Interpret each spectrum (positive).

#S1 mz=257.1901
257.1902 100 C18H25O+ precursor
121.1015 87 C9H13+
199.1482 33 C15H19+
135.0805 28 C9H11O+
105.0704 27 C8H9+
119.0858 24 C9H11+
157.1015 23 C12H13+
173.1327 20 C13H17+
107.0860 18 C8H11+
145.1014 18 C11H13+
239.1793 16
93.0706 16 C7H9+
159.1172 15 C12H15+
143.0856 14 C11H11+
131.0859 12 C10H11+
133.1013 11 C10H13+
213.1639 10 C16H21+
91.0548 10 C7H7+
-> The ion is C18H25O+. Likely class: Prenol lipids. Collision energy 27.5.

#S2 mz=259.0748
146.0272 100 C5H8NO2S+
100.0221 91 C4H6NS+
259.0748 37 C10H15N2O4S+ precursor
213.0695 22 C9H13N2O2S+
97.0290 18 C5H5O2+
119.0193 9
85.0291 7 C4H5O2+
74.0067 6 C2H4NS+
101.0089 5
69.0343 5 C4H5O+
217.0197 5
-> The ion is C10H15N2O4S+. Collision energy 27.5.

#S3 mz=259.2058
259.2057 100 C18H27O+ precursor
175.1483 97 C13H19+
119.0858 58 C9H11+
161.1326 39 C12H17+
133.1013 39 C10H13+
69.0707 35 C5H9+
145.1013 33 C11H13+
105.0704 30 C8H9+
159.1170 29 C12H15+
71.0500 29 C4H7O+
201.1639 25 C15H21+
85.0655 25 C5H9O+
123.1170 23 C9H15+
107.0861 22 C8H11+
95.0861 22 C7H11+
135.0806 21 C9H11O+
81.0706 19 C6H9+
111.0808 19 C7H11O+
-> The ion is C18H27O+. Collision energy 27.5.

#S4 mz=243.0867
155.0704 100 C8H11O3+
140.0469 94 C7H8O3+•
181.0497 76 C9H9O4+
207.0653 27 C11H11O4+
193.0497 24 C10H9O4+
137.0599 23 C8H9O2+
225.0760 23 C11H13O5+
243.0863 21 C11H15O6+ precursor
165.0549 18 C9H9O3+
91.0549 18 C7H7+
123.0443 17 C7H7O2+
180.0421 17 C9H8O4+•
95.0498 15 C6H7O+
109.0652 14 C7H9O+
179.0705 12 C10H11O3+
195.0656 11 C10H11O4+
133.0286 11 C8H5O2+
197.0809 11 C10H13O4+
-> Ion C11H15O6+, likely [M+H]+ of C11H14O6; structure open. Collision energy 27.5.
Ranked candidates for C11H14O6 [M+H]+: 2,3-dihydroxy-1-(4-hydroxy-3,5-dimethoxyphenyl)propan-1-one, COc1cc(C(=O)C(O)CO)cc(OC)c1O, p=0.48; methyl 2-hydroxy-2-(4-hydroxy-3,5-dimethoxyphenyl)acetate, COC(=O)C(O)c1cc(OC)c(O)c(OC)c1, p=0.04; other, p=0.48

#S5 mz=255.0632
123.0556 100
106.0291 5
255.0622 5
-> No confident match or formula. Collision energy 27.5.

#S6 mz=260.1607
86.0971 100 C5H12N+
84.0451 71 C4H6NO+
242.1501 70 C11H20N3O3+
83.0611 50 C4H7N2+
243.1342 37 C11H19N2O4+
132.1022 30 C6H14NO2+
197.1286 27 C10H17N2O2+
157.1336 13 C8H17N2O+
101.0716 8 C4H9N2O+
196.1446 8 C10H18N3O+
84.0815 7 C5H10N+
185.1284 6 C9H17N2O2+
260.1611 5 C11H22N3O4+ precursor
129.0665 5 C5H9N2O2+
56.0504 5 C3H6N+
-> Ion C11H22N3O4+, likely [M+H]+ of C11H21N3O4; structure open. Collision energy 27.5.
Ranked candidates for C11H21N3O4 [M+H]+: Gln-Ile, CCC(C)C(NC(=O)C(N)CCC(N)=O)C(=O)O, p=0.10; Gln-Leu, CC(C)CC(NC(=O)C(N)CCC(N)=O)C(=O)O, p=0.06; other, p=0.84

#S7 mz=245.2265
245.2266 100 C18H29+ precursor
133.1014 26 C10H13+
81.0706 24 C6H9+
93.0705 23 C7H9+
161.1327 23 C12H17+
121.1015 23 C9H13+
95.0861 22 C7H11+
91.0549 22 C7H7+
67.0551 21 C5H7+
79.0550 19 C6H7+
119.0859 17 C9H11+
147.1170 17 C11H15+
105.0704 16 C8H9+
175.1484 15 C13H19+
107.0861 14 C8H11+
163.1483 12 C12H19+
135.1171 10 C10H15+
69.0707 9 C5H9+
-> The ion is C18H29+. Collision energy 27.5.

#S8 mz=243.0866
140.0469 100 C7H8O3+•
155.0704 93 C8H11O3+
181.0497 71 C9H9O4+
207.0656 28 C11H11O4+
193.0496 26 C10H9O4+
225.0760 23 C11H13O5+
137.0599 22 C8H9O2+
165.0548 20 C9H9O3+
243.0862 19 C11H15O6+ precursor
91.0548 19 C7H7+
123.0445 18 C7H7O2+
180.0418 16 C9H8O4+•
95.0497 14 C6H7O+
109.0652 14 C7H9O+
61.0294 13 C2H5O2+
133.0287 12 C8H5O2+
195.0653 11 C10H11O4+
197.0812 10 C10H13O4+
-> Ion C11H15O6+, likely [M+H]+ of C11H14O6; structure open. Collision energy 27.5.
Ranked candidates for C11H14O6 [M+H]+: 2,3-dihydroxy-1-(4-hydroxy-3,5-dimethoxyphenyl)propan-1-one, COc1cc(C(=O)C(O)CO)cc(OC)c1O, p=0.48; methyl 2-hydroxy-2-(4-hydroxy-3,5-dimethoxyphenyl)acetate, COC(=O)C(O)c1cc(OC)c(O)c(OC)c1, p=0.04; other, p=0.48

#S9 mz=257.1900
257.1902 100 C18H25O+ precursor
145.1013 71 C11H13+
131.0858 52 C10H11+
159.1170 29 C12H15+
239.1795 28 C18H23+
117.0702 27 C9H9+
171.1170 20 C13H15+
67.0551 19 C5H7+
157.1014 19 C12H13+
143.0857 18 C11H11+
91.0549 16 C7H7+
81.0706 15 C6H9+
129.0701 14 C10H9+
173.1326 14 C13H17+
183.1171 14 C14H15+
169.1012 14 C13H13+
105.0704 13 C8H9+
197.1329 13 C15H17+
-> The ion is C18H25O+. Collision energy 27.5.

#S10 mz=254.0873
219.0502 100 C8H11O7+
159.0290 49 C6H7O5+
103.0395 20 C4H7O3+
75.0449 16 C3H7O2+
71.0136 7 C3H3O2+
131.0341 6 C5H7O4+
61.0292 5 C2H5O2+
-> Ion C8H16NO8+, likely [M+NH4]+ of C8H12O8; structure open. Collision energy 27.5.
Ranked candidates for C8H12O8 [M+NH4]+: COC(=O)C(O)C(O)(C(=O)OC)C(=O)OC (in silico), p=0.13; COC(=O)C(O)C(O)(CC(=O)O)C(=O)OC, p=0.09; other, p=0.78

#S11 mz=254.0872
219.0502 100 C8H11O7+
159.0289 46 C6H7O5+
103.0394 15 C4H7O3+
75.0449 14 C3H7O2+
61.0294 6 C2H5O2+
71.0137 6 C3H3O2+
131.0342 5 C5H7O4+
87.0450 5 C4H7O2+
187.0243 4 C7H7O6+
-> Ion C8H16NO8+, likely [M+NH4]+ of C8H12O8; structure open. Collision energy 27.5.
Ranked candidates for C8H12O8 [M+NH4]+: COC(=O)C(O)C(O)(C(=O)OC)C(=O)OC (in silico), p=0.13; COC(=O)C(O)C(O)(CC(=O)O)C(=O)OC, p=0.09; other, p=0.78

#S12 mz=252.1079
217.0709 100 C9H13O6+
87.0083 57 C3H3O3+
105.0187 39 C3H5O4+
113.0601 31 C6H9O2+
136.0619 20
95.0498 18 C6H7O+
98.9846 14
67.0551 12 C5H7+
85.0654 10 C5H9O+
121.0650 6 C8H9O+
131.0705 6 C6H11O3+
87.0448 6 C4H7O2+
69.0344 5 C4H5O+
189.0763 5 C8H13O5+
103.0759 5 C5H11O2+
69.0706 4 C5H9+
-> Ion C9H18NO7+, likely [M+NH4]+ of C9H14O7; structure open. Collision energy 27.5.

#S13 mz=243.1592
225.1486 100 C13H21O3+
91.0548 61 C7H7+
81.0706 55 C6H9+
67.0551 52 C5H7+
79.0549 50 C6H7+
71.0500 50 C4H7O+
193.1225 48 C12H17O2+
133.1013 46 C10H13+
149.0963 46 C10H13O+
147.1169 43 C11H15+
105.0704 41 C8H9+
107.0860 39 C8H11+
175.1121 35 C12H15O+
211.1329 35 C12H19O3+
93.0705 35 C7H9+
131.0857 32 C10H11+
81.0342 31 C5H5O+
121.1015 30 C9H13+
-> Ion C13H23O4+, likely [M+H]+ of C13H22O4; structure open. Collision energy 27.5.

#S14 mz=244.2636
244.2637 100 C15H34NO+ precursor
58.0660 13 C3H8N+
76.0765 8 C3H10NO+
57.0708 7 C4H9+
71.0864 3 C5H11+
72.0816 3 C4H10N+
226.2533 2 C15H32N+
85.1018 1 C6H13+
-> Ion C15H34NO+, likely [M+H]+ of C15H33NO; structure open. Collision energy 27.5.
Ranked candidates for C15H33NO [M+H]+: 2-[dodecyl(methyl)amino]ethanol, CCCCCCCCCCCCN(C)CCO, p=0.17; other, p=0.83

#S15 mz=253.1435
121.0651 100 C8H9O+
217.1225 94 C14H17O2+
235.1330 47 C14H19O3+
81.0706 45 C6H9+
93.0705 40 C7H9+
109.0652 36 C7H9O+
199.1119 34 C14H15O+
253.1435 29 C14H21O4+ precursor
147.1169 26 C11H15+
105.0704 26 C8H9+
189.1275 24 C13H17O+
79.0549 23 C6H7+
107.0860 20 C8H11+
175.1118 19 C12H15O+
95.0862 19 C7H11+
98.9847 19
119.0859 17 C9H11+
91.0548 16 C7H7+
-> The ion is C14H21O4+. Collision energy 27.5.

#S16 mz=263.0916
245.0812 100 C14H13O4+
137.0598 64 C8H9O2+
263.0916 59 C14H15O5+ precursor
175.0756 57 C11H11O2+
123.0444 48 C7H7O2+
199.0756 41 C13H11O2+
85.0291 35 C4H5O2+
157.0650 29 C11H9O+
227.0705 29 C14H11O3+
147.0442 28 C9H7O2+
129.0701 28 C10H9+
217.0863 22 C13H13O3+
128.0624 20 C10H8+•
153.0700 19 C12H9+
181.0649 18 C13H9O+
111.0445 17 C6H7O2+
120.0811 17
171.0807 15 C12H11O+
-> The ion is best explained as C14H15O5+. Collision energy 27.5.

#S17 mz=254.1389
153.0547 100 C8H9O3+
149.0599 86 C9H9O2+
60.0817 81 C3H10N+
195.0653 75 C10H11O4+
254.1388 62 C13H20NO4+ precursor
125.0600 42 C7H9O2+
93.0341 24 C6H5O+
111.0445 10 C6H7O2+
195.1129 10
91.0549 8 C7H7+
177.0550 6 C10H9O3+
65.0394 6 C5H5+
119.0498 5 C8H7O+
-> The ion is C13H20NO4+. Collision energy 27.5.

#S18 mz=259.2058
259.2058 100 C18H27O+ precursor
175.1484 95 C13H19+
119.0859 50 C9H11+
161.1326 33 C12H17+
145.1013 33 C11H13+
159.1171 30 C12H15+
69.0707 29 C5H9+
71.0499 27 C4H7O+
105.0704 26 C8H9+
133.1014 26 C10H13+
201.1639 25 C15H21+
85.0655 24 C5H9O+
123.1170 24 C9H15+
147.1168 21 C11H15+
107.0860 20 C8H11+
171.1171 18 C13H15+
95.0862 18 C7H11+
135.0805 18 C9H11O+
-> The ion is C18H27O+. Collision energy 27.5.

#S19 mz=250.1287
88.0763 100 C4H10NO+
85.0291 14 C4H5O2+
-> Ion C10H20NO6+, likely [M+H]+ of C10H19NO6; structure open. Collision energy 27.5.
Ranked candidates for C10H19NO6 [M+H]+: 2-(hydroxymethyl)-6-morpholin-4-yloxane-3,4,5-triol, OCC1OC(N2CCOCC2)C(O)C(O)C1O, p=0.09; N-[3,4,5-trihydroxy-6-(hydroxymethyl)oxan-2-yl]butanamide, CCCC(=O)NC1OC(CO)C(O)C(O)C1O, p=0.03; other, p=0.88

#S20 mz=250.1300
250.1299 100 C11H16N5O2+ precursor
136.0618 88 C5H6N5+
152.0567 4 C5H6N5O+
-> Ion C11H16N5O2+, likely [M+H]+ of C11H15N5O2; structure open. Collision energy 27.5.

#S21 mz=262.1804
262.1804 100 C16H24NO2+ precursor
176.1436 64 C12H18N+
87.0447 27 C4H7O2+
132.1022 17 C6H14NO2+
150.1127 16
88.0764 10 C4H10NO+
70.0660 10 C4H8N+
118.0655 9 C8H8N+
218.2118 5
114.0919 5 C6H12NO+
57.0708 4 C4H9+
132.0810 4 C9H10N+
146.0963 4 C10H12N+
71.0864 3 C5H11+
-> The ion is C16H24NO2+. Collision energy 27.5.

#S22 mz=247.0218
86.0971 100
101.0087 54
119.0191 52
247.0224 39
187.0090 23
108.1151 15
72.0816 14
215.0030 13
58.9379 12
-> No confident match or formula. Collision energy 27.5.

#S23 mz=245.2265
245.2266 100 C18H29+ precursor
95.0861 20 C7H11+
163.1483 18 C12H19+
189.1637 17 C14H21+
81.0706 17 C6H9+
107.0859 17 C8H11+
109.1016 16 C8H13+
119.0858 16 C9H11+
175.1483 16 C13H19+
121.1013 15 C9H13+
135.1170 14 C10H15+
149.1329 11 C11H17+
105.0705 11 C8H9+
161.1328 11 C12H17+
93.0704 10 C7H9+
133.1013 10 C10H13+
69.0706 9 C5H9+
123.1172 9 C9H15+
-> The ion is C18H29+. Collision energy 27.5.
Ranked candidates for C18H30O [M+H-H2O]+: octadeca-7,9,12,15-tetraen-6-ol, CCC=CCC=CCC=CC=CC(O)CCCCC, p=0.44; octadeca-3,6,10,12-tetraen-9-ol, CCC=CCC=CCC(O)C=CC=CCCCCC, p=0.06; octadeca-4,6,9,12-tetraen-3-ol, CCCCCC=CCC=CCC=CC=CC(O)CC, p=0.04; other, p=0.46

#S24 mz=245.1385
169.0861 100 C9H13O3+
163.1119 46 C11H15O+
107.0861 43 C8H11+
227.1273 40
93.0705 34 C7H9+
121.1015 29 C9H13+
181.1227 25 C11H17O2+
145.1013 21 C11H13+
95.0861 21 C7H11+
105.0704 20 C8H9+
55.0187 18 C3H3O+
79.0551 18 C6H7+
69.0707 17 C5H9+
135.1169 15 C10H15+
81.0708 13 C6H9+
67.0551 13 C5H7+
191.1067 13 C12H15O2+
245.1373 13 C12H21O5+ precursor
-> Ion C12H21O5+, likely [M+H]+ of C12H20O5; structure open. Collision energy 27.5.

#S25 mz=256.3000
256.3000 100 C17H38N+ precursor
60.0817 17 C3H10N+
57.0708 5 C4H9+
71.0863 2 C5H11+
58.0659 1 C3H8N+
85.1020 1 C6H13+
-> [M]+ of C17H38N: Trimethyltetradecylammonium, CCCCCCCCCCCCCC[N+](C)(C)C, or an isomer much like it. Likely class: Organonitrogen compounds. Collision energy 27.5.
Ranked candidates for C17H38N [M]+: Trimethyltetradecylammonium, CCCCCCCCCCCCCC[N+](C)(C)C, p=0.94; other, p=0.06

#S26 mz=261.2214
261.2214 100 C18H29O+ precursor
93.0705 52 C7H9+
79.0549 36 C6H7+
107.0860 36 C8H11+
81.0706 34 C6H9+
121.1015 31 C9H13+
67.0551 28 C5H7+
243.2109 28 C18H27+
95.0861 25 C7H11+
135.1170 24 C10H15+
149.1326 23 C11H17+
91.0548 19 C7H7+
163.1483 17 C12H19+
105.0703 13 C8H9+
119.0858 11 C9H11+
145.1013 11 C11H13+
131.0857 11 C10H11+
133.1014 11 C10H13+
-> The ion is C18H29O+. Collision energy 27.5.

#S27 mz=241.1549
241.1548 100 C12H21N2O3+ precursor
58.0660 16 C3H8N+
84.0814 8 C5H10N+
196.0973 4 C10H14NO3+
128.1072 4 C7H14NO+
70.0659 2 C4H8N+
98.0969 1 C6H12N+
144.1017 1 C7H14NO2+
210.0739 1
-> The ion is C12H21N2O3+. Collision energy 27.5.
Ranked candidates: N,N-dimethyl-prolyl-proline, C[N+]1(C)CCCC1C(=O)N1CCCC1C(=O)O as [M]+, p=0.30; CN(C)CCC=CC(=O)N1CCCC1C(=O)O as [M+H]+ (in silico), p=0.03; other, p=0.67

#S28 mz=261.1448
84.0451 100 C4H6NO+
86.0971 98 C5H12N+
243.1342 73 C11H19N2O4+
132.1021 54 C6H14NO2+
197.1287 52 C10H17N2O2+
102.0555 15 C4H8NO2+
149.0236 9
56.0504 6 C3H6N+
225.1235 6 C11H17N2O3+
261.1470 5 C11H21N2O5+ precursor
98.9850 4
141.0660 4 C6H9N2O2+
-> Ion C11H21N2O5+, likely [M+H]+ of C11H20N2O5; structure open. Collision energy 27.5.
Ranked candidates for C11H20N2O5 [M+H]+: glutamylisoleucine, CCC(C)C(NC(=O)C(N)CCC(=O)O)C(=O)O, p=0.43; Glu-Leu, CC(C)CC(NC(=O)C(N)CCC(=O)O)C(=O)O, p=0.03; gamma-Glu-Ile, CCC(C)C(NC(=O)CCC(N)C(=O)O)C(=O)O, p=0.03; other, p=0.51

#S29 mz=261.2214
261.2215 100 C18H29O+ precursor
93.0705 52 C7H9+
79.0550 42 C6H7+
107.0860 33 C8H11+
81.0706 33 C6H9+
121.1015 30 C9H13+
67.0551 28 C5H7+
243.2110 26 C18H27+
135.1170 25 C10H15+
95.0861 25 C7H11+
149.1327 23 C11H17+
91.0549 20 C7H7+
163.1483 15 C12H19+
105.0704 14 C8H9+
109.1016 12 C8H13+
119.0859 11 C9H11+
131.0857 10 C10H11+
145.1013 10 C11H13+
-> The ion is C18H29O+. Collision energy 27.5.

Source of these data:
Species named by the depositors: Canna indica
Instrument: Q Exactive
Project: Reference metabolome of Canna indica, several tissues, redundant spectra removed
